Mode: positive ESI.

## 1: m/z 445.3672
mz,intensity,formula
81.0701,11,C6H9+
95.0852,10,C7H11+
136.0755,8,
149.0962,100,C10H13O+
150.0987,8,
165.0909,59,C10H13O2+
166.0944,8,
182.0812,8,
409.3469,44,C29H45O+ (2 H2O lost)
427.3582,8,C29H47O2+ (H2O lost)
ID: Composition C29H49O3+; not identified further. Retention 419 s.

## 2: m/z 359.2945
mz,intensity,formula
81.0701,64,C6H9+
95.0856,81,C7H11+
107.0856,37,C8H11+
109.1013,55,C8H13+
121.1012,56,C9H13+
135.1169,85,C10H15+
149.1326,77,C11H17+
163.1483,45,C12H19+
195.1381,35,C12H19O2+
359.2950,100,C24H39O2+ (precursor)
ID: Lithocholic acid, C24H40O3, [M+H-H2O]+, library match (level 2). SMILES CC(CCC(=O)O)C1CCC2C3CCC4CC(O)CCC4(C)C3CCC12C. Retention 401 s.

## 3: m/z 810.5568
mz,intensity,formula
71.0857,14,C5H11+
85.1014,17,C6H13+
87.0440,12,C4H7O2+
89.0598,100,C4H9O2+
133.0860,70,C6H13O3+
165.0908,12,C10H13O2+
177.1123,30,C8H17O4+
247.2063,15,C17H27O+
291.2316,28,C19H31O2+
704.7281,11,
ID: C41H80NO14+; most likely C41H76O14 as [M+NH4]+. No structure assigned. Class: Phenol ethers. Retention 402 s.
Chance of each structure for C41H76O14 [M+NH4]+: CCCCCCCCCc1ccc(OCCOCCOCCOCCOCCOCCOCCOCCOCCOCCOCCOCCOCCO)cc1 0.44 | CCCCCC(C)(CC)c1ccc(OCCOCCOCCOCCOCCOCCOCCOCCOCCOCCOCCOCCOCCO)cc1 0.04 | CCCCCCC(C)(C)c1ccc(OCCOCCOCCOCCOCCOCCOCCOCCOCCOCCOCCOCCOCCO)cc1 0.04 | CCC(C)CCC(CC)c1ccc(OCCOCCOCCOCCOCCOCCOCCOCCOCCOCCOCCOCCOCCO)cc1 0.03 | not listed 0.45

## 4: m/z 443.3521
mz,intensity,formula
81.0700,11,C6H9+
95.0854,19,C7H11+
109.1012,8,C8H13+
121.1014,22,C9H13+
149.0961,22,C10H13O+
165.0910,100,C10H13O2+
177.0912,7,C11H13O2+
205.1226,20,C13H17O2+
289.2154,8,C19H29O2+
425.3438,22,
ID: Composition C29H47O3+; not identified further. Retention 420 s.

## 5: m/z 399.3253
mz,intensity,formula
57.0704,34,C4H9+
81.0701,47,C6H9+
95.0855,40,C7H11+
107.0856,32,C8H11+
109.1012,39,C8H13+
121.1012,28,C9H13+
147.1167,28,C11H15+
161.1325,32,C12H17+
215.1795,40,C16H23+
399.3265,100,C27H43O2+ (precursor)
ID: Composition C27H43O2+; not identified further. Retention 393 s.
Chance of each structure: 3-hydroxy-5-cholestenoic acid, CC(CCCC(C)C1CCC2C3CC=C4CC(O)CCC4(C)C3CCC12C)C(=O)O as [M+H-H2O]+ 0.07 | 3beta,7beta-Dihydroxy-5beta-cholestan-26-oic acid, CC(CCCC(C)C1CCC2C3C(O)CC4CC(O)CCC4(C)C3CCC12C)C(=O)O as [M+H-2H2O]+ 0.06 | not listed 0.87

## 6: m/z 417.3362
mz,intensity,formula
57.0704,11,C4H9+
85.0647,37,C5H9O+
97.1007,8,C7H13+
119.0859,7,C9H11+
137.0591,8,C8H9O2+
333.2787,15,C22H37O2+ (C5H8O lost)
357.3159,9,C25H41O+ (C2H4O2 lost)
399.3260,100,C27H43O2+ (H2O lost)
400.3285,9,
417.3360,46,C27H45O3+ (precursor)
ID: Composition C27H45O3+; not identified further. Retention 421 s.

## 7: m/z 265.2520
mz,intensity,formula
69.0702,61,C5H9+
81.0700,49,C6H9+
83.0856,53,C6H11+
95.0855,60,C7H11+
97.1012,47,C7H13+
109.1011,39,C8H13+
121.1011,39,C9H13+
135.1167,40,C10H15+
247.2418,54,C18H31+ (H2O lost)
265.2522,100,C18H33O+ (precursor)
ID: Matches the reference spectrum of FA 18:1: C18H34O2, ion [M+H-H2O]+. Retention 410 s.

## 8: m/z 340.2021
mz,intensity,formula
57.0704,14,C4H9+
69.0703,20,C5H9+
73.0651,4,C4H9O+
80.9480,3,
111.1169,20,C8H15+
129.1274,10,C8H17O+
212.0819,100,C12H10N3O+
213.0849,4,
252.1133,25,C15H14N3O+ (C5H12O lost)
ID: C20H26N3O2+; most likely C20H25N3O2 as [M+H]+. No structure assigned. Retention 396 s.

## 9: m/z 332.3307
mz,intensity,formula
58.0656,17,C3H8N+
91.0543,53,C7H7+
119.0857,2,C9H11+
135.0420,2,
191.0504,2,
215.2603,2,
240.2688,25,C16H34N+ (C7H8 lost)
241.2694,3,
296.0129,2,
332.3310,100,C23H42N+ (precursor)
ID: Benzyl-dimethyl-tetradecylammonium, CCCCCCCCCCCCCC[N+](C)(C)Cc1ccccc1 or a close isomer (C23H42N, [M]+). Retention 397 s.
Chance of each structure for C23H42N [M]+: Benzyl-dimethyl-tetradecylammonium, CCCCCCCCCCCCCC[N+](C)(C)Cc1ccccc1 0.96 | not listed 0.04

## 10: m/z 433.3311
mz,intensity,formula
57.0703,18,C4H9+
71.0857,23,C5H11+
95.0857,26,C7H11+
157.1013,18,C12H13+
171.1167,31,C13H15+
285.1845,17,
337.2896,25,
379.2983,19,C27H39O+ (3 H2O lost)
397.3097,100,C27H41O2+ (2 H2O lost)
415.3199,28,C27H43O3+ (H2O lost)
ID: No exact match. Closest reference: cholestan-6-oxo-3,5-diol (LMST01010126), CC(C)CCCC(C)C1CCC2C3CC(=O)C4(O)CC(O)CCC4(C)C3CCC12C ([M+H]+ 419.3520), shifted by +13.9793 (+O -H2). Likely C27H44O4, observed as [M+H]+. The formula is firmer than the structure. Retention 411 s.

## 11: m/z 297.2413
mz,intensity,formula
67.0547,40,C5H7+
71.0859,26,C5H11+
81.0701,81,C6H9+
84.9600,22,
95.0856,100,C7H11+
109.1011,60,C8H13+
176.9385,22,
232.9286,83,
250.9387,72,
279.2302,51,
ID: Composition C18H33O3+; not identified further. Retention 399 s.

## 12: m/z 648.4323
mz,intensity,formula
57.0704,10,C4H9+
71.0858,27,C5H11+
85.1013,18,C6H13+
87.0442,43,C4H7O2+
89.0597,24,C4H9O2+
103.0389,100,C4H7O3+
131.0703,18,C6H11O3+
133.0860,7,C6H13O3+
247.2055,19,C17H27O+
291.2318,23,C19H31O2+
ID: C33H62NO11+; most likely C33H58O11 as [M+NH4]+. No structure assigned. Retention 405 s.
Chance of each structure for C33H58O11 [M+NH4]+: CCCCCCCCCc1ccc(OCCOCCOCCOCCOCCOCCOCCOCCOCC(=O)O)cc1 (in silico) 0.11 | CCC(C)CCC(CC)c1ccc(OCCOCCOCCOCCOCCOCCOCCOCCOCC(=O)O)cc1 0.05 | not listed 0.84

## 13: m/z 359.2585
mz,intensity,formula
81.0701,12,C6H9+
95.0854,28,C7H11+
109.1012,10,C8H13+
135.1166,11,C10H15+
149.1327,28,C11H17+
151.0756,63,C9H11O2+
163.1484,8,C12H19+
177.0914,28,C11H13O2+
191.1067,100,C12H15O2+
205.1226,10,C13H17O2+
ID: Tentative composition C23H35O3+. Retention 403 s.

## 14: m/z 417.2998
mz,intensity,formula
81.0698,10,C6H9+
95.0854,12,C7H11+
149.0957,10,C10H13O+
165.0910,100,C10H13O2+
177.0908,12,C11H13O2+
191.1062,11,C12H15O2+
203.1069,10,C13H15O2+
205.1220,20,C13H17O2+
399.2883,19,C26H39O3+ (H2O lost)
417.3004,11,C26H41O4+ (precursor)
ID: Composition C26H41O4+; not identified further. Class: Prenol lipids. Retention 413 s.

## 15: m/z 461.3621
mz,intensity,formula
69.0702,9,C5H9+
81.0698,16,C6H9+
95.0855,14,C7H11+
109.1011,10,C8H13+
123.1170,5,C9H15+
149.0962,12,C10H13O+
165.0911,100,C10H13O2+
177.0906,5,C11H13O2+
205.1223,10,C13H17O2+
443.3519,10,C29H47O3+ (H2O lost)
ID: Composition C29H49O4+; not identified further. Class: Prenol lipids. Retention 419 s.

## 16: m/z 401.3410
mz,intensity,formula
95.0855,16,C7H11+
109.1012,11,C8H13+
121.1010,7,C9H13+
133.1013,15,C10H13+
157.1012,14,C12H13+
163.1115,7,C11H15O+
365.3200,24,C27H41+ (2 H2O lost)
383.3309,100,C27H43O+ (H2O lost)
384.3353,14,
401.3416,16,C27H45O2+ (precursor)
ID: Composition C27H45O2+; not identified further. Retention 411 s.

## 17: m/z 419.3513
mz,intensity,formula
95.0855,13,C7H11+
109.1012,13,C8H13+
121.1009,7,C9H13+
133.1010,11,C10H13+
157.1010,12,C12H13+
211.1482,6,C16H19+
365.3199,22,C27H41+ (3 H2O lost)
383.3309,100,C27H43O+ (2 H2O lost)
384.3352,13,
401.3410,16,C27H45O2+ (H2O lost)
ID: C27H47O3+; most likely C27H46O3 as [M+H]+. No structure assigned. Retention 411 s.

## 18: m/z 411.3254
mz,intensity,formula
81.0700,21,C6H9+
95.0854,24,C7H11+
107.0854,21,C8H11+
109.1011,25,C8H13+
121.1009,20,C9H13+
135.1165,20,C10H15+
147.1166,20,C11H15+
149.0961,100,C10H13O+
255.2103,27,C19H27+
411.3246,67,C28H43O2+ (precursor)
ID: Composition C28H43O2+; not identified further. Retention 409 s.

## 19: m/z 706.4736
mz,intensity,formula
57.0704,11,C4H9+
71.0858,28,C5H11+
73.0286,100,C3H5O2+
85.1009,8,C6H13+
87.0440,8,C4H7O2+
89.0597,24,C4H9O2+
205.1054,8,
247.2046,10,C17H27O+
291.2315,11,C19H31O2+
610.7111,9,
ID: C36H68NO12+; most likely C36H64O12 as [M+NH4]+. No structure assigned. Retention 428 s.
Chance of each structure for C36H64O12 [M+NH4]+: CCCCCCCCCc1ccc(OCCOCCOCCOCCOCCOCCOCCOCCOCCOCCOC=O)cc1 (in silico) 0.15 | CCCCCCCCCc1ccc(OCCOCCOCCOCCOCCOCCOCCOCCOCCOCC(=O)OC)cc1 0.08 | CCCCCCCCCc1ccc(OCCOCCOCCOCCOCCOCCOCCOCCOCCOCCC(=O)O)cc1 0.07 | not listed 0.70

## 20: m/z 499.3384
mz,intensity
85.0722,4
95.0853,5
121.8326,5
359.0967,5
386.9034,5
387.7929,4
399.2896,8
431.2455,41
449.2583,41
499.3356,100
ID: Unknown. Retention 408 s.

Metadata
Organism or sample type: Rattus norvegicus
MS platform: maXis
Study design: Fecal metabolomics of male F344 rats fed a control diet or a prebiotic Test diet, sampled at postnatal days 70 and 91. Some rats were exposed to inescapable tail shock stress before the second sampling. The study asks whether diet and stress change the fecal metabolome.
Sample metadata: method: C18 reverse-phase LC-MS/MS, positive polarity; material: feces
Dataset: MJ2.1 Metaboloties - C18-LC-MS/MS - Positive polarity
